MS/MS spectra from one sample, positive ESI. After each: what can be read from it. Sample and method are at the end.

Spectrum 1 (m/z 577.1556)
295.060/19 C17H11O5+; 325.071/61 C18H13O6+
349.070/29 C20H13O6+; 379.081/100 C21H15O7+
391.081/35; 403.082/37
409.092/62 C22H17O8+; 421.091/42
427.103/72 C22H19O9+; 439.103/38 C23H19O9+
457.113/87 C23H21O10+; 463.102/25 C25H19O9+
481.113/66 C25H21O10+ loss of C2H8O4; 499.123/30 C25H23O11+ loss of C2H6O3
511.125/19 C26H23O11+ loss of CH6O3; 523.123/36 C27H23O11+ loss of 3 H2O
541.134/38 C27H25O12+ loss of 2 H2O; 559.146/29 C27H27O13+ loss of H2O
ID: Level 3: related to the [M+H]+ ion of 5,7-dihydroxy-3-(4-hydroxyphenyl)-6,8-bis[3,4,5-trihydroxy-6-(hydroxymethyl)oxan-2-yl]chromen-4-one, O=c1c(-c2ccc(O)cc2)coc2c(C3OC(CO)C(O)C(O)C3O)c(O)c(C3OC(CO)C(O)C(O)C3O)c(O)c12, with -H2O (-18.0106 Da). Ion formula C27H29O14+. The link is tentative. Observed at 3.8 min.

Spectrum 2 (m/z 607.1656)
325.070/22 C18H13O6+; 355.081/60 C19H15O7+
379.081/32 C21H15O7+; 409.092/100 C22H17O8+
421.091/33; 433.091/35
439.102/73 C23H19O9+; 451.102/41
457.112/72 C23H21O10+; 469.113/49 C24H21O10+
487.123/87 C24H23O11+; 493.112/28 C26H21O10+
511.124/64 C26H23O11+ loss of C2H8O4; 529.135/35 C26H25O12+ loss of C2H6O3
541.135/28 C27H25O12+ loss of CH6O3; 553.134/36 C28H25O12+ loss of 3 H2O
571.144/39 C28H27O13+ loss of 2 H2O; 589.155/30 C28H29O14+ loss of H2O
ID: C28H31O15+; most likely C28H30O15 as [M+H]+. No structure assigned. Observed at 3.8 min.

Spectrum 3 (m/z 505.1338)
324.063/5; 325.067/2
337.070/26 C19H13O6+; 339.086/3 C19H15O6+
343.080/3 C18H15O7+; 355.081/31 C19H15O7+
367.081/100 C20H15O7+; 379.080/3 C21H15O7+
385.091/82 C20H17O8+; 397.091/7 C21H17O8+
409.091/29 C22H17O8+ loss of C2H8O4; 421.091/14 C23H17O8+ loss of CH8O4
433.092/9 C24H17O8+ loss of H8O4; 439.102/7 C23H19O9+ loss of CH6O3
451.102/24 C24H19O9+ loss of 3 H2O; 469.113/24 C24H21O10+ loss of 2 H2O
487.124/42 C24H23O11+ loss of H2O; 505.135/12 C24H25O12+ precursor
ID: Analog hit: Swertiajaponin | COc1cc2oc(-c3ccc(O)c(O)c3)cc(=O)c2c(O)c1C1OC(CO)C(O)C(O)C1O | [M+H]+ | delta +42.0106 | +C2H2O. Likely C24H24O12, observed as [M+H]+. The formula is firmer than the structure. Observed at 3.9 min.

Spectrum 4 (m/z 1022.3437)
85.029/13 C4H5O2+; 107.050/14 C7H7O+
199.075/4 C13H11O2+; 215.070/13 C13H11O3+
229.086/26 C14H13O3+; 453.133/5 C28H21O6+
463.116/6 C29H19O6+; 465.133/9 C29H21O6+
481.128/8 C29H21O7+; 493.128/21 C30H21O7+
569.159/7 C36H25O7+; 575.170/13 C35H27O8+
587.170/100 C36H27O8+; 611.172/5 C38H27O8+
629.182/5 C38H29O9+; 681.212/59 C42H33O9+
749.222/10 C42H37O13+; 843.266/10 C48H43O14+
ID: C54H56NO19+; most likely C54H52O19 as [M+NH4]+. No structure assigned. Observed at 3.9 min.

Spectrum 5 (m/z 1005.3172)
85.029/15 C4H5O2+; 107.050/15 C7H7O+
199.076/6 C13H11O2+; 215.070/16 C13H11O3+
229.086/29 C14H13O3+; 371.092/5 C23H15O5+
453.134/6 C28H21O6+; 463.117/7 C29H19O6+
465.134/12 C29H21O6+; 481.128/8 C29H21O7+
493.128/27 C30H21O7+; 569.158/9 C36H25O7+
575.170/12 C35H27O8+; 587.170/100 C36H27O8+
611.169/5 C38H27O8+; 681.212/46 C42H33O9+
749.223/12 C42H37O13+; 843.264/6 C48H43O14+
ID: C54H53O19+; most likely C54H52O19 as [M+H]+. No structure assigned. Class: 2-arylbenzofuran flavonoids. Observed at 3.9 min.

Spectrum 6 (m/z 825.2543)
107.049/61 C7H7O+; 199.075/32 C13H11O2+
215.070/77 C13H11O3+; 229.086/100 C14H13O3+
239.071/24 C15H11O3+; 477.135/26 C30H21O6+
489.138/23 C24H25O11+; 505.130/20 C31H21O7+
517.129/49 C32H21O7+; 559.139/28 C34H23O8+
599.169/46 C37H27O8+; 611.169/98 C38H27O8+
653.182/51 C40H29O9+; 693.215/26 C43H33O9+
695.193/19 C42H31O10+; 713.201/20 C42H33O11+
731.215/20 C42H35O12+ loss of C6H6O; 747.218/21
ID: C48H41O13+; most likely C48H40O13 as [M+H]+. No structure assigned. Class: 2-arylbenzofuran flavonoids. Observed at 3.9 min.

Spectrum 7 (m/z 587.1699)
107.049/15 C7H7O+; 215.070/20 C13H11O3+
227.070/9 C14H11O3+; 239.070/9 C15H11O3+
251.070/6 C16H11O3+; 359.091/7 C22H15O5+
371.091/9 C23H15O5+; 383.090/9 C24H15O5+
399.086/15 C24H15O6+; 463.116/6 C29H19O6+
464.128/6 C29H20O6+•; 475.118/17 C30H19O6+
477.132/7 C30H21O6+; 480.120/6
481.129/5 C29H21O7+; 493.128/64 C30H21O7+ loss of C6H6O
569.162/8 C36H25O7+ loss of H2O; 587.170/100 C36H27O8+ precursor
ID: C36H27O8+; most likely C36H26O8 as [M+H]+. No structure assigned. Observed at 3.9 min.
Chance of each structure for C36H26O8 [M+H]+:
0.14 Oc1ccc(-c2oc3cc(O)c4c5c3c2-c2cc(O)cc(O)c2C(c2ccc(O)cc2)C5CC4c2cc(O)cc(O)c2)cc1 (in silico)
0.86 none of these

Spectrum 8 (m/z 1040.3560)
85.029/12 C4H5O2+; 107.050/19 C7H7O+
199.076/4 C13H11O2+; 215.070/13 C13H11O3+
229.086/25 C14H13O3+; 371.092/4 C23H15O5+
453.133/5 C28H21O6+; 463.118/5 C29H19O6+
465.134/9 C29H21O6+; 481.127/9 C29H21O7+
493.128/24 C30H21O7+; 569.160/8
575.170/12 C35H27O8+; 587.170/100 C36H27O8+
611.171/4 C38H27O8+; 681.212/52 C42H33O9+
749.222/12 C42H37O13+; 843.265/8 C48H43O14+
ID: Ion formula C54H58NO20+; adduct and structure open. Another ion of the same compound would help confirm this. Observed at 4.0 min.

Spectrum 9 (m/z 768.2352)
144.066/14 C6H10NO3+; 355.080/9 C19H15O7+
367.081/31 C20H15O7+; 385.092/46 C20H17O8+
409.092/33 C22H17O8+; 421.092/17 C23H17O8+
433.092/39; 451.102/100 C24H19O9+
469.113/14 C24H21O10+; 475.103/12
487.124/32 C24H23O11+; 505.134/24 C24H25O12+
511.124/9 C26H23O11+; 535.124/11
553.134/47; 571.144/9 C28H27O13+
612.172/10 C27H32O16+•; 630.182/14 C30H32NO14+
ID: C34H42NO19+; most likely C34H41NO19 as [M+H]+. No structure assigned. Observed at 4.0 min.
Chance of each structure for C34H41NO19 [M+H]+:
0.10 COc1cc(-c2cc(=O)c3c(O)c(C4OC(CO)C(O)C(O)C4O)c(O)c(C4OC(COC(=O)CC(C)(O)CC(N)=O)C(O)C(O)C4O)c3o2)ccc1O (in silico)
0.90 none of these

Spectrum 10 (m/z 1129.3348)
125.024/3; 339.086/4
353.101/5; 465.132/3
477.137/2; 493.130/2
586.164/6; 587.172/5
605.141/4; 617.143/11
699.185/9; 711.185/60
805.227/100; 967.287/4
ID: Unassigned. Observed at 4.1 min.

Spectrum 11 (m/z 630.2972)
95.086/8 C7H11+; 121.065/10 C8H9O+
139.075/3; 143.070/4 C7H11O3+
157.086/6 C8H13O3+; 159.065/6 C7H11O4+
175.112/3; 189.127/4 C13H17O+
193.122/8 C12H17O2+; 199.112/3
207.138/9 C13H19O2+; 211.133/16 C12H19O3+
217.122/39 C14H17O2+; 229.143/11 C12H21O4+
235.133/80 C14H19O3+; 253.143/100 C14H21O4+
271.154/22 C14H23O5+; 289.164/35 C14H25O6+
ID: C26H48NO16+; most likely C26H44O16 as [M+NH4]+. No structure assigned. Observed at 4.1 min.
Chance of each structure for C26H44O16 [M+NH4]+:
0.17 CC(CC=CCC(C)C(CC(=O)O)OC1OC(CO)C(O)C(O)C1O)C(CC(=O)O)OC1OC(CO)C(O)C(O)C1O
0.83 none of these

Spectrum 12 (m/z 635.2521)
74.054/1; 138.857/2
165.868/1; 203.052/3 C6H12NaO6+
249.147/2 C13H22NaO3+; 311.146/7 C14H24NaO6+
371.162/1; 411.199/13 C19H32NaO8+
419.814/2; 455.190/2 C20H32NaO10+
473.199/36 C20H34NaO11+; 523.752/2
635.252/100 C26H44NaO16+ precursor
ID: C26H44NaO16+; most likely C26H44O16 as [M+Na]+. No structure assigned. Observed at 4.1 min.
Chance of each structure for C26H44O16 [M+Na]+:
0.19 CC(CC=CCC(C)C(CC(=O)O)OC1OC(CO)C(O)C(O)C1O)C(CC(=O)O)OC1OC(CO)C(O)C(O)C1O
0.81 none of these

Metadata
Sample origin: Welwitschia mirabilis
Acquired on: Orbitrap Fusion
Study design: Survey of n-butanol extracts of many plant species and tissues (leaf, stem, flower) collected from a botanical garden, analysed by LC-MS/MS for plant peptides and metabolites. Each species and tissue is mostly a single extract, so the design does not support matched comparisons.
Setting: botanical garden, adult live plants
Material: leaf
Data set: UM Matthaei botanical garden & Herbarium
Keywords: Plant peptides
